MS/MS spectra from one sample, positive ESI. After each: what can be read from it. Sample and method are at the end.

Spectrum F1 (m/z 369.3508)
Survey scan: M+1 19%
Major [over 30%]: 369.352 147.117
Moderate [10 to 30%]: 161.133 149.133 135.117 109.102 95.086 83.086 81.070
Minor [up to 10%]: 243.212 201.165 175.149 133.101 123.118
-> Ion formula C27H45+; adduct and structure open. Class: Steroids and steroid derivatives. Confidence 1.00. Observed at 18.9 min. Energy setting: 27.5.
Peaks:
m/z 81.070 C6H9+
m/z 83.086 C6H11+
m/z 95.086 C7H11+
m/z 109.102 C8H13+
m/z 123.118 C9H15+
m/z 133.101 C10H13+
m/z 135.117 C10H15+
m/z 147.117 C11H15+
m/z 149.133 C11H17+
m/z 161.133 C12H17+
m/z 175.149 C13H19+
m/z 201.165 C15H21+
m/z 243.212 C18H27+
m/z 369.352 C27H45+ precursor

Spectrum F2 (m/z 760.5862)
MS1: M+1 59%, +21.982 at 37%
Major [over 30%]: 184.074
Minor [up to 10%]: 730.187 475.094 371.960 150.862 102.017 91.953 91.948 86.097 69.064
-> PC 34:1, C42H82NO8P, [M+H]+; phosphatidylcholine by its class-specific fragments. Observed at 19.1 min. Energy setting: 27.5.
Peaks:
m/z 184.074 C5H15NO4P+

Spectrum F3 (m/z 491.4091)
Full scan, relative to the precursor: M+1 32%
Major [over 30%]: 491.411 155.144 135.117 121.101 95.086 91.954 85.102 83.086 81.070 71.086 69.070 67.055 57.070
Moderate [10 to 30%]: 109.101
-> Ion C31H55O4+, likely [M+H-H2O]+ of C31H56O5; structure open. Class: Glycerolipids. Confidence 0.91. Observed at 18.9 min. Energy setting: 27.5.
Peaks:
m/z 57.070 C4H9+
m/z 67.055 C5H7+
m/z 69.070 C5H9+
m/z 71.086 C5H11+
m/z 81.070 C6H9+
m/z 83.086 C6H11+
m/z 85.102 C6H13+
m/z 95.086 C7H11+
m/z 109.101 C8H13+
m/z 121.101 C9H13+
m/z 135.117 C10H15+
m/z 155.144 C10H19O+
m/z 491.411 C31H55O4+ precursor

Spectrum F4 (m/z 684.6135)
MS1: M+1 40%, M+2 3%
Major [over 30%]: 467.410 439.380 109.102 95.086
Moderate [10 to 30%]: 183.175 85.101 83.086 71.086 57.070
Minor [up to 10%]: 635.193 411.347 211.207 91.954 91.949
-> Level 3: TG 38:0 | C41H78O6 | [M+NH4]+. Observed at 18.4 min. Energy setting: 27.5.
Peaks:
m/z 57.070 C4H9+
m/z 71.086 C5H11+
m/z 83.086 C6H11+
m/z 85.101 C6H13+
m/z 95.086 C7H11+
m/z 109.102 C8H13+
m/z 183.175 C12H23O+
m/z 211.207 C14H27O+
m/z 411.347 C25H47O4+
m/z 439.380 C27H51O4+
m/z 467.410 C29H55O4+

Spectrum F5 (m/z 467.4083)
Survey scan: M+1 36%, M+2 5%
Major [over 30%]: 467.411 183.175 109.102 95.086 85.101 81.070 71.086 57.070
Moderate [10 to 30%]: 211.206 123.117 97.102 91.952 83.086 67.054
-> Ion formula probably C29H55O4+. Observed at 18.8 min. Energy setting: 27.5.
Peaks:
m/z 57.070 C4H9+
m/z 67.054 C5H7+
m/z 71.086 C5H11+
m/z 81.070 C6H9+
m/z 83.086 C6H11+
m/z 85.101 C6H13+
m/z 95.086 C7H11+
m/z 97.102 C7H13+
m/z 109.102 C8H13+
m/z 123.117 C9H15+
m/z 183.175 C12H23O+
m/z 211.206 C14H27O+
m/z 467.411 C29H55O4+ precursor

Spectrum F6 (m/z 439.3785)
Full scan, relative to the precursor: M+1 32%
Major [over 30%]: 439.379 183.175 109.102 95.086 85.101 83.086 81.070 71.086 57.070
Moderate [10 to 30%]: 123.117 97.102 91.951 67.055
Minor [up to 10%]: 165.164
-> Ion C27H51O4+, likely [M+H-H2O]+ of C27H52O5; structure open. Confidence 0.93. Observed at 18.2 min. Energy setting: 27.5.
Peaks:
m/z 57.070 C4H9+
m/z 67.055 C5H7+
m/z 71.086 C5H11+
m/z 81.070 C6H9+
m/z 83.086 C6H11+
m/z 85.101 C6H13+
m/z 95.086 C7H11+
m/z 97.102 C7H13+
m/z 109.102 C8H13+
m/z 123.117 C9H15+
m/z 165.164 C12H21+
m/z 183.175 C12H23O+
m/z 439.379 C27H51O4+ precursor

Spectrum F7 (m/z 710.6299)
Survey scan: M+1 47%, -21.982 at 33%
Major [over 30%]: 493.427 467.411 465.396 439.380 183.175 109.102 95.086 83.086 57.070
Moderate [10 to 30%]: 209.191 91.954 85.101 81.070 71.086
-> [M+NH4]+ of TG 40:1, C43H80O6 (rule-based lipid annotation). Observed at 18.3 min. Energy setting: 27.5.
Peaks:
m/z 57.070 C4H9+
m/z 71.086 C5H11+
m/z 81.070 C6H9+
m/z 83.086 C6H11+
m/z 85.101 C6H13+
m/z 95.086 C7H11+
m/z 109.102 C8H13+
m/z 183.175 C12H23O+
m/z 209.191 C14H25O+
m/z 439.380 C27H51O4+
m/z 465.396 C29H53O4+
m/z 467.411 C29H55O4+
m/z 493.427 C31H57O4+

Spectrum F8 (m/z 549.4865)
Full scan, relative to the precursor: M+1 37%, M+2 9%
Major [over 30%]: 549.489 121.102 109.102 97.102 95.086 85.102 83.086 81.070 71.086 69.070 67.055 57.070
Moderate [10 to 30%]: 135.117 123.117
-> Ion C35H65O4+, likely [M+H-H2O]+ of C35H66O5; structure open. Confidence 0.96. Observed at 18.7 min. Energy setting: 27.5.
Peaks:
m/z 57.070 C4H9+
m/z 67.055 C5H7+
m/z 69.070 C5H9+
m/z 71.086 C5H11+
m/z 81.070 C6H9+
m/z 83.086 C6H11+
m/z 85.102 C6H13+
m/z 95.086 C7H11+
m/z 97.102 C7H13+
m/z 109.102 C8H13+
m/z 121.102 C9H13+
m/z 123.117 C9H15+
m/z 135.117 C10H15+
m/z 549.489 C35H65O4+ precursor

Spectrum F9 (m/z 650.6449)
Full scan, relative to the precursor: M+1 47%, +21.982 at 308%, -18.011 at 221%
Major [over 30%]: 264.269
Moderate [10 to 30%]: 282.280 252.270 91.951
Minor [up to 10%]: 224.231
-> Level 3: Cer 18:1;O2/24:0 | C42H83NO3 | [M+H]+. Observed at 18.1 min. Energy setting: 27.5.
Peaks:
m/z 252.270 C17H34N+
m/z 264.269 C18H34N+
m/z 282.280 C18H36NO+

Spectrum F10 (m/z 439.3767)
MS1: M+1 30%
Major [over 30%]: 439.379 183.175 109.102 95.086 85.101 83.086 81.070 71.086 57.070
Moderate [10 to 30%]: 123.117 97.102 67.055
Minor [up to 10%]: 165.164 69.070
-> Ion C27H51O4+, likely [M+H-H2O]+ of C27H52O5; structure open. Class: Glycerolipids. Confidence 0.93. Observed at 18.6 min. Energy setting: 27.5.
Peaks:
m/z 57.070 C4H9+
m/z 67.055 C5H7+
m/z 69.070 C5H9+
m/z 71.086 C5H11+
m/z 81.070 C6H9+
m/z 83.086 C6H11+
m/z 85.101 C6H13+
m/z 95.086 C7H11+
m/z 97.102 C7H13+
m/z 109.102 C8H13+
m/z 123.117 C9H15+
m/z 165.164 C12H21+
m/z 183.175 C12H23O+
m/z 439.379 C27H51O4+ precursor

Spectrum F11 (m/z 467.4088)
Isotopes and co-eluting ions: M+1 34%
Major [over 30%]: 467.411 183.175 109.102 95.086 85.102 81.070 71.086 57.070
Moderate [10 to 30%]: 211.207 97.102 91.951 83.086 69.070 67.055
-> Ion formula probably C29H55O4+. Observed at 18.0 min. Energy setting: 27.5.
Peaks:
m/z 57.070 C4H9+
m/z 67.055 C5H7+
m/z 69.070 C5H9+
m/z 71.086 C5H11+
m/z 81.070 C6H9+
m/z 83.086 C6H11+
m/z 85.102 C6H13+
m/z 95.086 C7H11+
m/z 97.102 C7H13+
m/z 109.102 C8H13+
m/z 183.175 C12H23O+
m/z 211.207 C14H27O+
m/z 467.411 C29H55O4+ precursor

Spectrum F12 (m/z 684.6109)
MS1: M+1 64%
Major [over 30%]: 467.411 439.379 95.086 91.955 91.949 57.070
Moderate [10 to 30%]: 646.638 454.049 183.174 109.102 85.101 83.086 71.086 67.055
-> Lipid: TG 38:0 (C41H78O6, [M+NH4]+). Observed at 18.8 min. Energy setting: 27.5.
Peaks:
m/z 57.070 C4H9+
m/z 67.055 C5H7+
m/z 71.086 C5H11+
m/z 83.086 C6H11+
m/z 85.101 C6H13+
m/z 95.086 C7H11+
m/z 109.102 C8H13+
m/z 183.174 C12H23O+
m/z 439.379 C27H51O4+
m/z 467.411 C29H55O4+

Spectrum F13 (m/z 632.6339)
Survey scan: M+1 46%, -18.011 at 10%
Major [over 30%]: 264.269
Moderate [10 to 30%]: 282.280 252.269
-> Lipid: Cer 18:1;O2/24:0 (C42H83NO3, [M+H-H2O]+). Observed at 18.1 min. Energy setting: 27.5.
Peaks:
m/z 252.269 C17H34N+
m/z 264.269 C18H34N+
m/z 282.280 C18H36NO+

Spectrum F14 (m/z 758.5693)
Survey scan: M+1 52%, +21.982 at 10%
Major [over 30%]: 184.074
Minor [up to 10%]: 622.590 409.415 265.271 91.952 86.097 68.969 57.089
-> Lipid: PC 34:2 (C42H80NO8P, [M+H]+). Sum composition; the individual chains are not resolved. Observed at 18.4 min. Energy setting: 27.5.
Peaks:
m/z 184.074 C5H15NO4P+

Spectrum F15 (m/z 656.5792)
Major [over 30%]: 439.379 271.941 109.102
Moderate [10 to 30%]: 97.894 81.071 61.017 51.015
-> [M+NH4]+ of TG 36:0, C39H74O6 (rule-based lipid annotation). Observed at 18.6 min. Energy setting: 27.5.
Peaks:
m/z 81.071 C6H9+
m/z 109.102 C8H13+
m/z 439.379 C27H51O4+

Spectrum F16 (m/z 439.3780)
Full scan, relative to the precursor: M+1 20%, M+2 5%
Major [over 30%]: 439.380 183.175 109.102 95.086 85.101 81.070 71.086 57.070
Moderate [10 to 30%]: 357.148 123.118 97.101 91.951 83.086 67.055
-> Ion C27H51O4+, likely [M+H-H2O]+ of C27H52O5; structure open. Confidence 0.93. Observed at 19.1 min. Energy setting: 27.5.
Peaks:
m/z 57.070 C4H9+
m/z 67.055 C5H7+
m/z 71.086 C5H11+
m/z 81.070 C6H9+
m/z 83.086 C6H11+
m/z 85.101 C6H13+
m/z 95.086 C7H11+
m/z 97.101 C7H13+
m/z 109.102 C8H13+
m/z 123.118 C9H15+
m/z 183.175 C12H23O+
m/z 439.380 C27H51O4+ precursor

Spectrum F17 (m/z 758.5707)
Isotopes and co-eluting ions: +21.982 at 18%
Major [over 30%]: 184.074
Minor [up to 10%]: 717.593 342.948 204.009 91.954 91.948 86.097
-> PC 34:2, C42H80NO8P, [M+H]+; phosphatidylcholine by its class-specific fragments. Observed at 19.0 min. Energy setting: 27.5.
Peaks:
m/z 184.074 C5H15NO4P+

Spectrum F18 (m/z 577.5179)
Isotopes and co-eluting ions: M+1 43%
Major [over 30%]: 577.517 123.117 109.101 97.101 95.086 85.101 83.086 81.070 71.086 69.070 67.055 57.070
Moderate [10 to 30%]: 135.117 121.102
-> Ion formula probably C37H69O4+. Observed at 18.8 min. Energy setting: 27.5.
Peaks:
m/z 57.070 C4H9+
m/z 67.055 C5H7+
m/z 69.070 C5H9+
m/z 71.086 C5H11+
m/z 81.070 C6H9+
m/z 83.086 C6H11+
m/z 85.101 C6H13+
m/z 95.086 C7H11+
m/z 97.101 C7H13+
m/z 109.101 C8H13+
m/z 121.102 C9H13+
m/z 123.117 C9H15+
m/z 135.117 C10H15+
m/z 577.517 C37H69O4+ precursor

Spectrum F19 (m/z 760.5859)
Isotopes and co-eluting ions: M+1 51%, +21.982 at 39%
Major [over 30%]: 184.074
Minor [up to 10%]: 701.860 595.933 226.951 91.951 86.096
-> phosphatidylcholine; PC 34:1; C42H82NO8P; [M+H]+. Only the total of carbons and double bonds is known. Observed at 18.3 min. Energy setting: 27.5.
Peaks:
m/z 184.074 C5H15NO4P+

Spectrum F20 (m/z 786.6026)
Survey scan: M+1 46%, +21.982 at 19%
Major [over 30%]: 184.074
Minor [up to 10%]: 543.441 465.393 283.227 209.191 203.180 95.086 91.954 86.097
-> Fragments are those of a phosphatidylcholine. Mass fits PC 36:2, C44H84NO8P, as [M+H]+. Observed at 18.3 min. Energy setting: 27.5.
Peaks:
m/z 86.097 C5H12N+
m/z 184.074 C5H15NO4P+

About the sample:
Species: Mus musculus
Mass spectrometer: Thermo Q Exactive Orbitrap
Sample metadata: treatment: vehicle; medium: linoleic acid-enriched diet; material: blood plasma; sample source: Plasma; chromatography: Reversed phase; Thermo Acclaim C30 (150 x 2.1mm,3um); diet: LA
Study: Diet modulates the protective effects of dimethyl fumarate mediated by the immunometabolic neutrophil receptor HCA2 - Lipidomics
